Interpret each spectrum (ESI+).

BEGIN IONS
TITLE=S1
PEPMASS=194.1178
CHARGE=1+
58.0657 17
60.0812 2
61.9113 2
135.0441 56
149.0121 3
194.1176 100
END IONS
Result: Likely formula C11H15NO2 ([M+H]+, ion C11H16NO2+). Retention time: 14 s.
Chance of each structure for C11H15NO2 [M+H]+: 1,3-Benzodioxolylbutanamine, CCC(N)Cc1ccc2c(c1)OCO2 (0.10); CNC(C)Cc1cccc(C(=O)O)c1 (in silico) (0.06); 3-[[ethyl(methyl)amino]methyl]benzoic acid, CCN(C)Cc1cccc(C(=O)O)c1 (0.04); none of these (0.80)

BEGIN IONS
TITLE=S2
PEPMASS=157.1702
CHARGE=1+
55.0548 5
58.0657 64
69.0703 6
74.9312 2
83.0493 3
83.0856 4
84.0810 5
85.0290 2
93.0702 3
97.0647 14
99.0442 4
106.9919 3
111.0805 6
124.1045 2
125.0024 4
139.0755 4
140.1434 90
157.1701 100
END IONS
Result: Likely formula C9H20N2 ([M+H]+, ion C9H21N2+). Retention time: 14 s.
Chance of each structure for C9H20N2 [M+H]+: 4-Amino-2,2,6,6-tetramethylpyridine, CC1(C)CC(N)CC(C)(C)N1 (0.13); none of these (0.87)

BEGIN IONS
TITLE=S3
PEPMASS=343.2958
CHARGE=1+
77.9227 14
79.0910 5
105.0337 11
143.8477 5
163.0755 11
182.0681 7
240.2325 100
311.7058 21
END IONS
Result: Composition C19H39N2O3+; not identified further. Likely class: Carboxylic acids and derivatives. Retention time: 252 s.

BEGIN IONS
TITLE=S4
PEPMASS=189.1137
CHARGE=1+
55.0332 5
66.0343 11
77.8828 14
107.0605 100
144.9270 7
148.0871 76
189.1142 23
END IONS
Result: Composition C10H13N4+; not identified further. Retention time: 607 s.

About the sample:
Instrument: Q Exactive
Run type: blank
Data set: Pharm vs Control Skin study
MassIVE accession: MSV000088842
